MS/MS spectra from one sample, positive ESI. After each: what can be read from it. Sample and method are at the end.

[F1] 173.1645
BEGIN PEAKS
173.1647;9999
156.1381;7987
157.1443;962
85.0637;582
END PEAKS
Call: Likely formula C9H20N2O ([M+H]+, ion C9H21N2O+). RT 0.7 min.
Assigned peaks: 85.0637 C5H9O+ (C4H12N2 lost) | 156.1381 C9H18NO+ (NH3 lost) | 173.1647 precursor

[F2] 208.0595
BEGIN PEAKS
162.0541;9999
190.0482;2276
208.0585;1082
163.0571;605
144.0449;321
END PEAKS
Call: Likely formula C10H9NO4 ([M+H]+, ion C10H10NO4+). RT 1.4 min.
Possible structures for C10H9NO4 [M+H]+ (probability): 2-(6-hydroxy-2-oxo-1,3-dihydroindol-3-yl)acetic acid, O=C(O)CC1C(=O)Nc2cc(O)ccc21, p=8% | 2-(7-hydroxy-2-oxo-1,3-dihydroindol-3-yl)acetic acid, O=C(O)CC1C(=O)Nc2c(O)cccc21, p=7% | 2-(5-hydroxy-2-oxo-1,3-dihydroindol-3-yl)acetic acid, O=C(O)CC1C(=O)Nc2ccc(O)cc21 (in silico), p=5% | not listed, p=80%
Assigned peaks: 162.0541 C9H8NO2+ (CH2O2 lost) | 190.0482 C10H8NO3+ (H2O lost) | 208.0585 precursor

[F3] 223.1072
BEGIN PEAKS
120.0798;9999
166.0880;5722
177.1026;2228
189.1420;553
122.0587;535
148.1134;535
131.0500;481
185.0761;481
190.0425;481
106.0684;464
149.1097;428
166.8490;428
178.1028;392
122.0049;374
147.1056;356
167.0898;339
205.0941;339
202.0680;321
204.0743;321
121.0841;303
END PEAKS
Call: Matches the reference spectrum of Glycyl-L-phenylalanine. Formula C11H14N2O3, ion [M+H]+, structure NCC(=O)NC(Cc1ccccc1)C(=O)O. Isomers are not excluded. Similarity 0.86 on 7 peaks. RT 0.9 min.
Assigned peaks: 120.0798 C8H10N+ phenylalanine immonium | 177.1026 C10H13N2O+ (CH2O2 lost)

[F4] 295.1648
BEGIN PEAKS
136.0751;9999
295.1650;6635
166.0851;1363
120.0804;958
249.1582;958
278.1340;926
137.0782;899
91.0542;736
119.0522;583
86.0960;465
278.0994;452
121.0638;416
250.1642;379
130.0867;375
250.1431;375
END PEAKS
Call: Formula C15H22N2O4, ion [M+H]+. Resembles H-Tyr-Leu-OH (c1(O)ccc(CC(N)C(=O)NC(CC(C)C)C(=O)O)cc1) but not peak for peak; possibly an isomer. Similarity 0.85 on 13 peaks. RT 1.3 min.
Assigned peaks: 86.0960 C5H12N+ | 91.0542 C7H7+ | 120.0804 C8H10N+ | 121.0638 C8H9O+ | 130.0867 C6H12NO2+ | 136.0751 C8H10NO+ | 166.0851 C9H12NO2+ | 249.1582 C14H21N2O2+ (CH2O2 lost) | 250.1431 C14H20NO3+ (CH3NO lost) | 295.1650 precursor

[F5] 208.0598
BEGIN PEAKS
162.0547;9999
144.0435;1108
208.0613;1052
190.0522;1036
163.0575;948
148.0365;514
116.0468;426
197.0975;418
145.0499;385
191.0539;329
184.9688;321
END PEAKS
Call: Likely formula C10H9NO4 ([M+H]+, ion C10H10NO4+). RT 1.4 min.
Possible structures for C10H9NO4 [M+H]+ (probability): 2-(6-hydroxy-2-oxo-1,3-dihydroindol-3-yl)acetic acid, O=C(O)CC1C(=O)Nc2cc(O)ccc21, p=8% | 2-(7-hydroxy-2-oxo-1,3-dihydroindol-3-yl)acetic acid, O=C(O)CC1C(=O)Nc2c(O)cccc21, p=7% | 2-(5-hydroxy-2-oxo-1,3-dihydroindol-3-yl)acetic acid, O=C(O)CC1C(=O)Nc2ccc(O)cc21 (in silico), p=5% | not listed, p=80%
Assigned peaks: 144.0435 C9H6NO+ (CH2O2 + H2O lost) | 162.0547 C9H8NO2+ (CH2O2 lost) | 208.0613 precursor

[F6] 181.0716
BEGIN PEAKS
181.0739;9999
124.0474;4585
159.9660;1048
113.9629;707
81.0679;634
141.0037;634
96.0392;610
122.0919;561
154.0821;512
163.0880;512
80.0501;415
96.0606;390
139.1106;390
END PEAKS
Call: No annotation. RT 0.9 min.

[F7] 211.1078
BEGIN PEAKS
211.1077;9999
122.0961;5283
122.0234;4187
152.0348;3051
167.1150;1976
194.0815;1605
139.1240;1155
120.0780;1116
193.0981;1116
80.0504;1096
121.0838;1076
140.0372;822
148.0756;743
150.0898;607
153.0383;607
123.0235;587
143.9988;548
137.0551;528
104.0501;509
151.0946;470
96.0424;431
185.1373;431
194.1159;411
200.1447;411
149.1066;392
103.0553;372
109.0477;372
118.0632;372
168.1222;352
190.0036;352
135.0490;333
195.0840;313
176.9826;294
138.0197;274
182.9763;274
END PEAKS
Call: The ion is C10H15N2O3+. RT 1.2 min.
Possible structures for C10H14N2O3 [M+H]+ (probability): NCCCCn1c(C=O)ccc1C(=O)O (in silico), p=17% | not listed, p=83%
Assigned peaks: 80.0504 C5H6N+ | 104.0501 C7H6N+ | 122.0234 C6H4NO2+ (C4H11NO lost) | 122.0961 C8H12N+ (C2H3NO3 lost) | 148.0756 C9H10NO+ (CH5NO2 lost) | 149.1066 C9H13N2+ (CH2O3 lost) | 150.0898 C9H12NO+ (CH3NO2 lost) | 152.0348 C7H6NO3+ (C3H9N lost) | 194.0815 C10H12NO3+ (NH3 lost) | 211.1077 precursor

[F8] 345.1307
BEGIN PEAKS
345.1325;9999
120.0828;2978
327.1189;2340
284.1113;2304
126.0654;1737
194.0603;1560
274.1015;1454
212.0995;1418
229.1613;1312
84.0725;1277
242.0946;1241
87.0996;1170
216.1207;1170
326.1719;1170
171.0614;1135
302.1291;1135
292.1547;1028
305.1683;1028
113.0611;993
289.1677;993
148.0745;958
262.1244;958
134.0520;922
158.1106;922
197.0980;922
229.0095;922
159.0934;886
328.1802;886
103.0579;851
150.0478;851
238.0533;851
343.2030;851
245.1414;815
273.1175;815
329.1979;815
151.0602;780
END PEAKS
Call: Unknown. RT 1.0 min.

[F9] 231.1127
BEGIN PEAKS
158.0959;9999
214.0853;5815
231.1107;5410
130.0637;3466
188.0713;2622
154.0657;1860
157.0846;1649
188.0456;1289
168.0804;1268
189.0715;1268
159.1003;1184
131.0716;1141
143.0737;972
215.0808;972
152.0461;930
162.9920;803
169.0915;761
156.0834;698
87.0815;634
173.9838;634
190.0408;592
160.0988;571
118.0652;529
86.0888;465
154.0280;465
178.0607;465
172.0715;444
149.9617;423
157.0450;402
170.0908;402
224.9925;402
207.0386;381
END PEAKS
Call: Tentative: Tetrahydroharman-3-carboxylic acid (C13H14N2O2, [M+H]+), CC1NC(C(=O)O)Cc2c1[nH]c1ccccc21, or a close isomer. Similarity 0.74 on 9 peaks. RT 1.7 min.
Assigned peaks: 130.0637 C9H8N+ | 154.0657 C11H8N+ (C2H7NO2 lost) | 158.0959 C11H12N+ (C2H3NO2 lost) | 168.0804 C12H10N+ (CH5NO2 lost) | 188.0713 C11H10NO2+ (C2H5N lost) | 214.0853 C13H12NO2+ (NH3 lost) | 231.1107 precursor

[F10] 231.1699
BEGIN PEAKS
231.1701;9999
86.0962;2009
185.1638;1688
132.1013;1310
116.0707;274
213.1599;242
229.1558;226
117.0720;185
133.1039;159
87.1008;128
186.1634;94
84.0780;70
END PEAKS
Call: The ion is C11H23N2O3+. RT 0.8 min.
Assigned peaks: 86.0962 C5H12N+ | 116.0707 C5H10NO2+ | 132.1013 C6H14NO2+ (C5H9NO lost) | 185.1638 C10H21N2O+ (CH2O2 lost) | 213.1599 C11H21N2O2+ (H2O lost) | 231.1701 precursor

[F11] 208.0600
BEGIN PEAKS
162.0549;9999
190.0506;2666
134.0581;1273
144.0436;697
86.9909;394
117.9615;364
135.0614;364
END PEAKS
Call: Likely formula C10H9NO4 ([M+H]+, ion C10H10NO4+). RT 1.5 min.
Possible structures for C10H9NO4 [M+H]+ (probability): 2-(6-hydroxy-2-oxo-1,3-dihydroindol-3-yl)acetic acid, O=C(O)CC1C(=O)Nc2cc(O)ccc21, p=8% | 2-(5-hydroxy-2-oxo-1,3-dihydroindol-3-yl)acetic acid, O=C(O)CC1C(=O)Nc2ccc(O)cc21 (in silico), p=3% | not listed, p=89%
Assigned peaks: 144.0436 C9H6NO+ (CH2O2 + H2O lost) | 162.0549 C9H8NO2+ (CH2O2 lost) | 190.0506 C10H8NO3+ (H2O lost)

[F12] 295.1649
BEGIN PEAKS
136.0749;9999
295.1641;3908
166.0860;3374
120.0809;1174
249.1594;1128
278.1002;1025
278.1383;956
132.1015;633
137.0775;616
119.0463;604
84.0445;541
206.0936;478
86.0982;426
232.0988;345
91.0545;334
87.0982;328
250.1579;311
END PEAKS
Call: C15H22N2O4, [M+H]+: H-Tyr-Leu-OH or an isomer (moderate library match). N(C(=O)C(N)Cc1ccc(O)cc1)C(CC(C)C)C(=O)O. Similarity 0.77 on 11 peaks. RT 1.3 min.
Assigned peaks: 84.0445 C4H6NO+ | 91.0545 C7H7+ | 120.0809 C8H10N+ | 132.1015 C6H14NO2+ | 136.0749 C8H10NO+ | 166.0860 C9H12NO2+ | 249.1594 C14H21N2O2+ (CH2O2 lost) | 278.1383 C15H20NO4+ (NH3 lost) | 295.1641 precursor

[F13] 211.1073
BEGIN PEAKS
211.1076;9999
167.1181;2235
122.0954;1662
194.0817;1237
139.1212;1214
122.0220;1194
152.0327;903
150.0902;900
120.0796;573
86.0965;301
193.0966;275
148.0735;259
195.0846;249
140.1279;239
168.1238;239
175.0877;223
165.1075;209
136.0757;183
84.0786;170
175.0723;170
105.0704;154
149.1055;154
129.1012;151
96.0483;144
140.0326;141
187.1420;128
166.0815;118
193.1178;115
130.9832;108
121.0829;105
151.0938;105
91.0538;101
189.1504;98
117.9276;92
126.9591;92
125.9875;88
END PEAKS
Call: Likely formula C10H14N2O3 ([M+H]+, ion C10H15N2O3+). RT 1.2 min.
Possible structures for C10H14N2O3 [M+H]+ (probability): NCCCCn1c(C=O)ccc1C(=O)O (in silico), p=17% | not listed, p=83%
Assigned peaks: 86.0965 C5H12N+ | 91.0538 C7H7+ | 105.0704 C8H9+ | 120.0796 C8H10N+ (C2H5NO3 lost) | 122.0220 C6H4NO2+ (C4H11NO lost) | 122.0954 C8H12N+ (C2H3NO3 lost) | 129.1012 C6H13N2O+ (C4H2O2 lost) | 136.0757 C8H10NO+ (C2H5NO2 lost) | 139.1212 C8H15N2+ (C2O3 lost) | 140.0326 C6H6NO3+ (C4H9N lost) | 149.1055 C9H13N2+ (CH2O3 lost) | 150.0902 C9H12NO+ (CH3NO2 lost) | 152.0327 C7H6NO3+ (C3H9N lost) | 167.1181 C9H15N2O+ (CO2 lost) | 193.0966 C10H13N2O2+ (H2O lost) | 194.0817 C10H12NO3+ (NH3 lost) | 211.1076 precursor

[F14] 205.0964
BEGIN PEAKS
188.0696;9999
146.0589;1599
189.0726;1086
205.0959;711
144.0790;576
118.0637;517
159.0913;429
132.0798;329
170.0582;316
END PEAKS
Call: C11H12N2O2, seen as [M+H]+. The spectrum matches Tryptophan, NC(Cc1c[nH]c2ccccc12)C(=O)O (MSI level 2). The isomer O=C(O)CNCc1c[nH]c2ccccc12 fits about as well. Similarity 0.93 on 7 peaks. RT 0.9 min.
Assigned peaks: 118.0637 C8H8N+ (C3H5NO2 lost) | 132.0798 C9H10N+ (C2H3NO2 lost) | 144.0790 C10H10N+ (CH3NO2 lost) | 146.0589 C9H8NO+ (C2H5NO lost) | 159.0913 C10H11N2+ (CH2O2 lost) | 170.0582 C11H8NO+ (H2O + NH3 lost) | 188.0696 C11H10NO2+ (NH3 lost) | 205.0959 precursor

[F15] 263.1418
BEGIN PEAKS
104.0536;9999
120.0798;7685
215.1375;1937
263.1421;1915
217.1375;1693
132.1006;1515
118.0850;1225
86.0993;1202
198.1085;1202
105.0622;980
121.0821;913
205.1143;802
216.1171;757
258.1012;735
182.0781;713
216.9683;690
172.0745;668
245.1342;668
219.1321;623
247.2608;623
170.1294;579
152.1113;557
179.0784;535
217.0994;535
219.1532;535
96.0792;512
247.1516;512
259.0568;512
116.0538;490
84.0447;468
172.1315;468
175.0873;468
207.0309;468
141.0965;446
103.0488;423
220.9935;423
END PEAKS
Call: Likely formula C11H22N2O3S ([M+H]+, ion C11H23N2O3S+). RT 1.4 min.
Possible structures for C11H22N2O3S [M+H]+ (probability): methionylisoleucine, CCC(C)C(NC(=O)C(N)CCSC)C(=O)O, p=40% | Met-Leu, CSCCC(N)C(=O)NC(CC(C)C)C(=O)O, p=5% | not listed, p=55%
Assigned peaks: 84.0447 C4H6NO+ | 96.0792 C6H10N+ | 103.0488 C3H7N2O2+ | 104.0536 C4H10NS+ | 118.0850 C5H12NO2+ | 120.0798 C8H10N+ | 132.1006 C6H14NO2+ | 172.1315 C9H18NO2+ (C2H5NOS lost) | 215.1375 C10H19N2O3+ (CH4S lost) | 217.0994 C9H17N2O2S+ (C2H6O lost) | 217.1375 C10H21N2OS+ (CH2O2 lost) | 219.1532 C10H23N2OS+ (CO2 lost) | 263.1421 precursor

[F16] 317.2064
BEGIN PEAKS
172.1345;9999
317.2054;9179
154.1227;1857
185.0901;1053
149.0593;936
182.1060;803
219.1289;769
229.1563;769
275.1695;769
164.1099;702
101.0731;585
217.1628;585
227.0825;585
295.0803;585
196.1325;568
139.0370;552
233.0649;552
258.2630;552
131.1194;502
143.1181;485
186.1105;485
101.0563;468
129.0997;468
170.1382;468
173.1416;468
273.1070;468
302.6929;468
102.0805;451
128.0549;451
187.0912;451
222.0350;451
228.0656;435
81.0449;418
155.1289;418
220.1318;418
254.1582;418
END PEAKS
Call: No annotation. RT 1.3 min.

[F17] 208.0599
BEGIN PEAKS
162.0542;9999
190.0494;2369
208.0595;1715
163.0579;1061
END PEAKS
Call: Likely formula C10H9NO4 ([M+H]+, ion C10H10NO4+). RT 1.5 min.
Possible structures for C10H9NO4 [M+H]+ (probability): 2-(6-hydroxy-2-oxo-1,3-dihydroindol-3-yl)acetic acid, O=C(O)CC1C(=O)Nc2cc(O)ccc21, p=8% | 2-(7-hydroxy-2-oxo-1,3-dihydroindol-3-yl)acetic acid, O=C(O)CC1C(=O)Nc2c(O)cccc21, p=7% | 2-(5-hydroxy-2-oxo-1,3-dihydroindol-3-yl)acetic acid, O=C(O)CC1C(=O)Nc2ccc(O)cc21 (in silico), p=5% | not listed, p=80%
Assigned peaks: 162.0542 C9H8NO2+ (CH2O2 lost) | 190.0494 C10H8NO3+ (H2O lost) | 208.0595 precursor

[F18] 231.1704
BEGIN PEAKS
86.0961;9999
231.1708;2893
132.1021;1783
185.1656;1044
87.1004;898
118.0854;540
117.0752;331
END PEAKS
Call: The ion is C11H23N2O3+. Likely class: Carboxylic acids and derivatives. RT 0.9 min.
Assigned peaks: 86.0961 C5H12N+ | 118.0854 C5H12NO2+ | 132.1021 C6H14NO2+ (C5H9NO lost) | 185.1656 C10H21N2O+ (CH2O2 lost) | 231.1708 precursor

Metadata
Organism or sample type: Homo sapiens
MS platform: maXis
Sample metadata: method: reverse phase C18, ESI positive, maXis II; material: feces; extract: methanol-water (1:1); clinical group: liver cirrhosis
Title: twin study
Keywords: fecal, NAFLD, twins
